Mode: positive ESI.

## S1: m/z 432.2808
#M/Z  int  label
114.0664  54
131.0705  29
133.0862  999  C6H13O3+ (*CCOCCOCCO)
177.1124  254  C8H17O4+ (*CCOCCOCCOCCO)
221.1385  42  C10H21O5+ (*CCOCCOCCOCCOCCO)
327.2012  22
371.2287  26
415.2543  114  C18H39O10+ loss of NH3
-> Nonaethylene glycol, OCCOCCOCCOCCOCCOCCOCCOCCOCCO; C18H38O10, [M+NH4]+. No standard was run. Retention 2.4 min.
Ranked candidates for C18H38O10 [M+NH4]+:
  Nonaethylene glycol, OCCOCCOCCOCCOCCOCCOCCOCCOCCO (0.92)
  other (0.08)

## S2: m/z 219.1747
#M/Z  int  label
135.1533  74
159.0802  95
161.0930  184
163.1492  999  C12H19+ loss of C3H4O
177.1683  96
178.0680  25
191.1679  63
201.1611  256
203.2022  128
203.9624  40
-> Composition C15H23O+; not identified further. Retention 12.5 min.

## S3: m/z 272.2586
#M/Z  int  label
95.0855  131  C7H11+ loss of C9H23NO2
97.1011  46  C7H13+ loss of C9H21NO2
109.1013  107  C8H13+ loss of C8H21NO2
111.1170  42  C8H15+ loss of C8H19NO2
123.1170  59  C9H15+ loss of C7H19NO2
137.1330  44
193.1945  22
211.2062  149  C14H27O+ loss of C2H7NO
254.2484  301  C16H32NO+ loss of H2O
255.2323  999  C16H31O2+ loss of NH3
272.2596  996  C16H34NO2+ precursor
-> C16H33NO2, [M+H]+: Myristoyl Ethanolamide or an isomer (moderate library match). CCCCCCCCCCCCCC(=O)NCCO In shorthand, NAE 14:0. The spectrum does not place double bonds or branches. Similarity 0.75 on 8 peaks. Retention 7.2 min.

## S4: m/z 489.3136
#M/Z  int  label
321.1259  200  C17H22O4P+ loss of C12H24
377.1883  999  C21H30O4P+ loss of C8H16
433.2512  271  C25H38O4P+ loss of C4H8
489.3142  23  C29H46O4P+ precursor
-> C29H46O4P+; most likely C29H45O4P as [M+H]+. No structure assigned. Retention 12.6 min.
Ranked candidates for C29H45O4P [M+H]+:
  bis(2,4-ditert-butylphenyl) methyl phosphate, COP(=O)(Oc1ccc(C(C)(C)C)cc1C(C)(C)C)Oc1ccc(C(C)(C)C)cc1C(C)(C)C (0.37)
  other (0.63)

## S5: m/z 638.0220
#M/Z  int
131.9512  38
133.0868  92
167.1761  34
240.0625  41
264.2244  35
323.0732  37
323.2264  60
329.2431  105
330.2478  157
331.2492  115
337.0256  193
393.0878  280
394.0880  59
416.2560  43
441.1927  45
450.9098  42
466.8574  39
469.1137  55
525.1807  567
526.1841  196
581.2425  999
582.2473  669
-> No annotation. Retention 11.0 min.

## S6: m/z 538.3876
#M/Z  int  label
104.1072  474  C5H14NO+
184.0739  999  C5H15NO4P+
258.1110  30
355.3216  31
520.3776  123  C27H55NO6P+ loss of H2O
538.3887  271  C27H57NO7P+ precursor
-> Lipid: LPC 19:0 (C27H56NO7P, [M+H]+). Retention 9.9 min.

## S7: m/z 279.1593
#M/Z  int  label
95.0854  64  C7H11+ loss of C9H12O4
97.0646  63  C6H9O+ loss of C10H14O3
109.0652  56  C7H9O+ loss of C9H14O3
111.0443  74  C6H7O2+ loss of C10H16O2
121.1014  80  C9H13+ loss of C7H10O4
122.0729  70
123.0806  110  C8H11O+ loss of C8H12O3
135.0806  45  C9H11O+ loss of C7H12O3
135.1183  44
137.0962  122  C9H13O+ loss of C7H10O3
139.0761  54  C8H11O2+ loss of C8H12O2
149.0238  700  C8H5O3+ loss of C8H18O
151.1125  71  C10H15O+ loss of C6H8O3
163.1127  54  C11H15O+ loss of C5H8O3
177.1268  46  C12H17O+ loss of C4H6O3
191.0693  42
191.1044  86
191.1423  54
201.1295  57
203.1427  60  C14H19O+ loss of C2H4O3
219.1013  93  C13H15O3+ loss of C3H8O
219.1375  53  C14H19O2+ loss of C2H4O2
221.1190  63
221.1541  59  C14H21O2+ loss of C2H2O2
229.9247  96
233.0808  64
233.1168  95  C14H17O3+ loss of C2H6O
233.1548  103  C15H21O2+ loss of CH2O2
237.1810  43
243.1393  118  C16H19O2+ loss of 2 H2O
243.2078  54
261.1118  80
261.1481  183  C16H21O3+ loss of H2O
261.1816  59
261.2218  94
279.1576  999  C16H23O4+ precursor
-> C16H23O4+; most likely C16H22O4 as [M+H]+. No structure assigned. Retention 1.3 min.
Ranked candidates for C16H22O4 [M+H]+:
  Octyl hydrogen phthalate, CCCCCCCCOC(=O)c1ccccc1C(=O)O (0.16)
  Dibutyl phthalate, CCCCOC(=O)c1ccccc1C(=O)OCCCC (0.07)
  other (0.77)

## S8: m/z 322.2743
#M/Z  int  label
182.1400  49
217.1941  21
259.2436  34
269.2274  186  C20H29+ loss of 2 H2O + NH3
287.2376  999  C20H31O+ loss of H2O + NH3
304.2326  22
305.2485  454  C20H33O2+ loss of NH3
-> C20H36NO2+; most likely C20H32O2 as [M+NH4]+. No structure assigned. Retention 6.8 min.

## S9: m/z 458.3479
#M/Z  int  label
93.0698  22
121.0650  633  C8H9O+
133.0862  816
147.0808  114  C10H11O+
149.0961  26
163.1120  29
165.0914  762  C10H13O2+
177.1124  155
209.1177  355  C12H17O3+
227.1283  103  C12H19O4+
247.2062  330  C17H27O+
271.1547  94  C14H23O5+ loss of C11H25NO
291.2326  468
315.1810  999  C16H27O6+ loss of C9H21N
335.2591  24
441.3225  90  C25H45O6+ loss of NH3
-> C25H48NO6+; most likely C25H44O6 as [M+NH4]+. No structure assigned. Retention 6.8 min.
Ranked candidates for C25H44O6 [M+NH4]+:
  CCCCCCC(C)(C)c1ccc(OCCOCCOCCOCCOCCO)cc1 (0.43)
  CCCCCCCCCc1ccc(OCCOCCOCCOCCOCCO)cc1 (0.11)
  CCCCCC(C)(CC)c1ccc(OCCOCCOCCOCCOCCO)cc1 (0.04)
  CCC(C)CCC(CC)c1ccc(OCCOCCOCCOCCOCCO)cc1 (0.04)
  other (0.38)

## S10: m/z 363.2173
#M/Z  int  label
97.0647  59  C6H9O+
109.0650  29  C7H9O+
119.0858  25  C9H11+
121.0650  328  C8H9O+
123.0806  41  C8H11O+
135.0808  34  C9H11O+
147.0805  24  C10H11O+
147.1172  37  C11H15+
157.1017  31  C12H13+
163.1122  35  C11H15O+
171.1170  23  C13H15+ loss of C8H16O5
173.0964  25  C12H13O+ loss of C9H18O4
183.1175  22  C14H15+ loss of C7H16O5
187.1120  55  C13H15O+ loss of C8H16O4
201.1279  36  C14H17O+ loss of C7H14O4
225.1280  38
239.1436  38
241.1595  58  C17H21O+ loss of C4H10O4
243.1751  27  C17H23O+ loss of C4H8O4
249.1647  39  C19H21+ loss of C2H10O5
251.1435  40  C18H19O+ loss of C3H12O4
267.1751  180  C19H23O+ loss of C2H8O4
269.1907  132  C19H25O+ loss of C2H6O4
279.1751  34  C20H23O+ loss of CH8O4
281.1541  29
281.1909  63  C20H25O+ loss of CH6O4
285.1853  33  C19H25O2+ loss of C2H6O3
287.2022  25
291.1750  78  C21H23O+ loss of H8O4
297.1855  100  C20H25O2+ loss of CH6O3
299.2007  28  C20H27O2+ loss of CH2O2 + H2O
309.1857  266  C21H25O2+ loss of 3 H2O
315.1964  28  C20H27O3+ loss of CH4O2
327.1961  359  C21H27O3+ loss of 2 H2O
345.2063  170  C21H29O4+ loss of H2O
363.2168  999  C21H31O5+ precursor
-> [M+H]+, C21H30O5, CC12CCC(=O)C=C1CCC1C2C(O)CC2(C)C1CCC2(O)C(=O)CO, Hydrocortisone [level 2]. Retention 3.0 min.

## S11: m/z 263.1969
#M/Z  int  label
130.0866  339  C6H12NO2+ loss of C6H15NO2
156.1387  124  C9H18NO+ loss of C3H9NO3
174.1493  999  C9H20NO2+ loss of C3H7NO2
263.1971  319  C12H27N2O4+ precursor
-> C12H27N2O4+; most likely C12H26N2O4 as [M+H]+. No structure assigned. Retention 2.9 min.

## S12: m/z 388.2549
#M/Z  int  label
114.0665  73
133.0862  999  C6H13O3+ (*CCOCCOCCO)
177.1124  281  C8H17O4+ (*CCOCCOCCOCCO)
221.1383  36
283.1761  28
327.2020  45  C14H31O8+ (*OCCOCCOCCOCCOCCOCCOCCO)
371.2287  198  C16H35O9+ loss of NH3
-> Octaethylene glycol, OCCOCCOCCOCCOCCOCCOCCOCCO; C16H34O9, [M+NH4]+. No standard was run. Retention 2.4 min.
Ranked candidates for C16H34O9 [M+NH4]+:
  Octaethylene glycol, OCCOCCOCCOCCOCCOCCOCCOCCO (0.92)
  other (0.08)

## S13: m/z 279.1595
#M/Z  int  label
137.0969  23
149.0237  999  C8H5O3+ loss of C8H18O
279.1557  74
-> C16H23O4+; most likely C16H22O4 as [M+H]+. No structure assigned. Retention 9.4 min.
Ranked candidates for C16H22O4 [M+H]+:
  Dibutyl phthalate, CCCCOC(=O)c1ccccc1C(=O)OCCCC (0.30)
  Octyl hydrogen phthalate, CCCCCCCCOC(=O)c1ccccc1C(=O)O (0.06)
  Diisobutyl phthalate, CC(C)COC(=O)c1ccccc1C(=O)OCC(C)C (0.05)
  other (0.59)

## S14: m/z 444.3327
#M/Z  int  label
121.0650  343  C8H9O+
133.0862  536
147.0807  72  C10H11O+
165.0914  521  C10H13O2+
177.1125  108
209.1177  258  C12H17O3+
227.1283  82  C12H19O4+
233.1905  171  C16H25O+
271.1548  64  C14H23O5+ loss of C10H23NO
277.2169  323
315.1810  999  C16H27O6+ loss of C8H19N
321.2429  33
427.3067  114  C24H43O6+ loss of NH3
-> Composition C24H46NO6+; not identified further. Retention 6.1 min.

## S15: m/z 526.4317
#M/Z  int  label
133.0863  999
177.1125  278
195.1232  27
221.1389  36
239.1495  62  C10H23O6+
283.1758  73  C12H27O7+
327.2023  316  C14H31O8+ loss of C13H29N
-> C27H60NO8+; most likely C27H56O8 as [M+NH4]+. No structure assigned. Retention 7.6 min.
Ranked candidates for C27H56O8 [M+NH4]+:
  CCCCCCCCCCCCCOCCOCCOCCOCCOCCOCCOCCO (0.17)
  CCCCCCCCCCCC(C)OCCOCCOCCOCCOCCOCCOCCO (in silico) (0.09)
  other (0.74)

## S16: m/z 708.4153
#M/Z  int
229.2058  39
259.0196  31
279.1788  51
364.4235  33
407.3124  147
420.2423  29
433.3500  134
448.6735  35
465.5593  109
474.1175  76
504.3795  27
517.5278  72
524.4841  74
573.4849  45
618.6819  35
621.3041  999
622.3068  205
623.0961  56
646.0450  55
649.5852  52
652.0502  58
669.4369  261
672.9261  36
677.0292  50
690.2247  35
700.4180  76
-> Unassigned. Retention 12.1 min.

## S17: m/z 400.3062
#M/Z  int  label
121.0648  281  C8H9O+
133.0861  189
147.0811  34
165.0912  394  C10H13O2+
177.1125  48
183.1015  34
209.1174  110  C12H17O3+ loss of C10H25NO2
227.1285  34
233.1904  45
271.1544  999  C14H23O5+ loss of C8H19N
277.2167  75
383.2815  27
-> Composition C22H42NO5+; not identified further. Retention 6.2 min.

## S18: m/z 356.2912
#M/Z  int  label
104.0708  116  C4H10NO2+
128.0822  57  C5H10N3O+
146.0929  999  C5H12N3O2+
228.2330  31
356.2921  724  C19H38N3O3+ precursor
-> C19H38N3O3+; most likely C19H37N3O3 as [M+H]+. No structure assigned. Retention 8.1 min.
Ranked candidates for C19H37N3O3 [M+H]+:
  CCCCCCCCCCCCCC(=O)NC(=N)N(C)CC(=O)OC (in silico) (0.15)
  other (0.85)

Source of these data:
Source: Homo sapiens
Acquired on: LTQ Velos ETD
Method: lipidomics LC-MS/MS positive mode
Material: cerebrospinal fluid
Clinical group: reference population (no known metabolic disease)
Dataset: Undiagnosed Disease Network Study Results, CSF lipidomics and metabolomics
